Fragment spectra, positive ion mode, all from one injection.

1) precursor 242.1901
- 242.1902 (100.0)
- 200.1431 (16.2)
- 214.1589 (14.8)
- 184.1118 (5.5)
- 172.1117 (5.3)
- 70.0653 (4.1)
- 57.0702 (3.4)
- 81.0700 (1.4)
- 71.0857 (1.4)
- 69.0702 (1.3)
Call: The ion is C17H24N+. (p = 0.99). RT 410 s.
Peak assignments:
  57.0702 C4H9+
  69.0702 C5H9+
  70.0653 C4H8N+
  71.0857 C5H11+
  81.0700 C6H9+
  172.1117 C12H14N+ (C5H10 lost)
  184.1118 C13H14N+ (C4H10 lost)
  200.1431 C14H18N+ (C3H6 lost)
  214.1589 C15H20N+ (C2H4 lost)
  242.1902 precursor

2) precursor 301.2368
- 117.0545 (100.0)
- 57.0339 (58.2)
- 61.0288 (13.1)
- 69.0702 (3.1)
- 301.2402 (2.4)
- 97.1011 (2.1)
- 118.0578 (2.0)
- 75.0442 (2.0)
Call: Ion C17H33O4+, likely [M+H]+ of C17H32O4; structure open. (p = 0.94). RT 408 s.
Peak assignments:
  57.0339 C3H5O+
  61.0288 C2H5O2+
  117.0545 C5H9O3+
  301.2402 precursor
Structure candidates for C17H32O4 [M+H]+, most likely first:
  CCCCCCCCCCCC1OCC2OCC(O)C2O1 (0.12)
  CCCCCCCCCCCC1OCC(COC(C)=O)O1 (in silico) (0.04)
  something else (0.84)

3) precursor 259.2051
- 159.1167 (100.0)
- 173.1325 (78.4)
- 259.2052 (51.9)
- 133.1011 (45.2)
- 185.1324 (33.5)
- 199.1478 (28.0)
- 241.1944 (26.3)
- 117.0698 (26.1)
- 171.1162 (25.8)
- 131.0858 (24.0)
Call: The ion is C18H27O+. Likely class: Fatty Acyls. (p = 1.00). RT 413 s.
Peak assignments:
  117.0698 C9H9+
  131.0858 C10H11+
  133.1011 C10H13+
  159.1167 C12H15+
  171.1162 C13H15+ (C5H12O lost)
  173.1325 C13H17+ (C5H10O lost)
  185.1324 C14H17+ (C4H10O lost)
  199.1478 C15H19+ (C3H8O lost)
  241.1944 C18H25+ (H2O lost)
  259.2052 precursor

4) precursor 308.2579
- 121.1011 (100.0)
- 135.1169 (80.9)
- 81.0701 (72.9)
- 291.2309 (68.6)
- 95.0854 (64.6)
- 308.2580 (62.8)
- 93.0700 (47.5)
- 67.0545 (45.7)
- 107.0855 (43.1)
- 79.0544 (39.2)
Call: The ion is C19H34NO2+. (p = 1.00). RT 418 s.
Peak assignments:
  67.0545 C5H7+
  79.0544 C6H7+
  81.0701 C6H9+
  93.0700 C7H9+
  95.0854 C7H11+
  107.0855 C8H11+
  121.1011 C9H13+
  135.1169 C10H15+
  291.2309 C19H31O2+ (NH3 lost)
  308.2580 precursor

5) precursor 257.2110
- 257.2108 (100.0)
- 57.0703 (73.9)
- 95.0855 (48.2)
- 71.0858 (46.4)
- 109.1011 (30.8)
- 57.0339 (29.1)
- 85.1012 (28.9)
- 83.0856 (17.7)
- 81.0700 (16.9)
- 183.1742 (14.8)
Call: The ion is C15H29O3+. Likely class: Glycerolipids. (p = 1.00). RT 417 s.
Peak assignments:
  57.0339 C3H5O+
  57.0703 C4H9+
  71.0858 C5H11+
  81.0700 C6H9+
  83.0856 C6H11+
  85.1012 C6H13+
  95.0855 C7H11+
  109.1011 C8H13+
  183.1742 C12H23O+ (C3H6O2 lost)
  257.2108 precursor

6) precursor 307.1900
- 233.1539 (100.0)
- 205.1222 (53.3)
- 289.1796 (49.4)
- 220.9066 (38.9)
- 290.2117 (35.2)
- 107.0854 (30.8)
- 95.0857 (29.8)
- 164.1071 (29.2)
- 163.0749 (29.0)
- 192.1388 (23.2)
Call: The ion is C18H27O4+. (p = 0.94). RT 420 s.
Peak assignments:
  95.0857 C7H11+
  107.0854 C8H11+
  163.0749 C10H11O2+
  205.1222 C13H17O2+
  233.1539 C15H21O2+ (C3H6O2 lost)
  289.1796 C18H25O3+ (H2O lost)

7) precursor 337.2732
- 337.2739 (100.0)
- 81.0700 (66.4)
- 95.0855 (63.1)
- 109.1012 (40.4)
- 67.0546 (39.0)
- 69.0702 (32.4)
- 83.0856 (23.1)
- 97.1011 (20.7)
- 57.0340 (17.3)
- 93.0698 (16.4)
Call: The ion is C21H37O3+. (p = 1.00). RT 415 s.
Peak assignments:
  57.0340 C3H5O+
  67.0546 C5H7+
  69.0702 C5H9+
  81.0700 C6H9+
  83.0856 C6H11+
  93.0698 C7H9+
  95.0855 C7H11+
  97.1011 C7H13+
  109.1012 C8H13+
  337.2739 precursor

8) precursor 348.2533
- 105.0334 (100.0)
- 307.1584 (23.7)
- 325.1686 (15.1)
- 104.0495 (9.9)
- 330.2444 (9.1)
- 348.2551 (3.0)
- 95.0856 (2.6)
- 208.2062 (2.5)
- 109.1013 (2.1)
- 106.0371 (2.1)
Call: The ion is C21H34NO3+. Likely class: Benzene and substituted derivatives. (p = 0.99). RT 428 s.
Peak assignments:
  104.0495 C7H6N+
  105.0334 C7H5O+
  348.2551 precursor

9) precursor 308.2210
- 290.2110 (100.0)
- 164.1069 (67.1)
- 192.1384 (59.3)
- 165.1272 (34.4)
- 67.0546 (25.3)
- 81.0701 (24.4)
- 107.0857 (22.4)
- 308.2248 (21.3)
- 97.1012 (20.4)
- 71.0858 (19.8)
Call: Best ion formula, uncertain: C18H30NO3+. (p = 0.76). RT 422 s.
Peak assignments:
  67.0546 C5H7+
  71.0858 C5H11+
  81.0701 C6H9+
  97.1012 C7H13+
  107.0857 C8H11+
  164.1069 C10H14NO+
  165.1272 C11H17O+
  192.1384 C12H18NO+
  290.2110 C18H28NO2+ (H2O lost)
  308.2248 precursor

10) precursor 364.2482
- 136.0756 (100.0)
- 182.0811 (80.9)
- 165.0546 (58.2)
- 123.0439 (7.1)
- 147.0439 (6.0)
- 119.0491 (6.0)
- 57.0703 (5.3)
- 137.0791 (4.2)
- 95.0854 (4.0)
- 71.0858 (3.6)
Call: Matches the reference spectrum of N-Dodecanoyl-L-Tyrosine. Formula C21H33NO4, ion [M+H]+, structure CCCCCCCCCCCC(=O)NC(Cc1ccc(O)cc1)C(=O)O. Branching and double-bond position are not determined by this spectrum. RT 413 s.
Peak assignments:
  57.0703 C4H9+
  71.0858 C5H11+
  95.0854 C7H11+
  119.0491 C8H7O+
  123.0439 C7H7O2+
  136.0756 C8H10NO+
  147.0439 C9H7O2+
  165.0546 C9H9O3+
  182.0811 C9H12NO3+

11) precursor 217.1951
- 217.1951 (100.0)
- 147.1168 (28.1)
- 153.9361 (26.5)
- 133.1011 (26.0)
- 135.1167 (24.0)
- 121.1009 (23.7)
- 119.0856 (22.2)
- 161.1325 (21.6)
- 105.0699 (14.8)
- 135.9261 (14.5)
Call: The ion is C16H25+. (p = 1.00). RT 410 s.
Peak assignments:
  105.0699 C8H9+
  119.0856 C9H11+ (C7H14 lost)
  121.1009 C9H13+ (C7H12 lost)
  133.1011 C10H13+ (C6H12 lost)
  135.1167 C10H15+ (C6H10 lost)
  147.1168 C11H15+ (C5H10 lost)
  161.1325 C12H17+ (C4H8 lost)
  217.1951 precursor

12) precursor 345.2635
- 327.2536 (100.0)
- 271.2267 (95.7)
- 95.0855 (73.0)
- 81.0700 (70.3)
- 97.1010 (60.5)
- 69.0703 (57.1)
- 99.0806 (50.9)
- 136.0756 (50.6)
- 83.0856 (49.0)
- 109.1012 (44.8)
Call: Ion C19H37O5+, likely [M+H]+ of C19H36O5; structure open. (p = 0.96). RT 412 s.
Peak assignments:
  69.0703 C5H9+
  81.0700 C6H9+
  83.0856 C6H11+
  95.0855 C7H11+
  97.1010 C7H13+
  99.0806 C6H11O+
  109.1012 C8H13+
  271.2267 C16H31O3+ (C3H6O2 lost)
  327.2536 C19H35O4+ (H2O lost)

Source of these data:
Sample origin: Escherichia coli
Acquired on: Q Exactive
Preparation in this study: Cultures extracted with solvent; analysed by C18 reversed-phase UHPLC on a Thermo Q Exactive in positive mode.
Method: C18 RP-UHPLC positive, Q Exactive
Data set: cheese cultures - Jan 2018
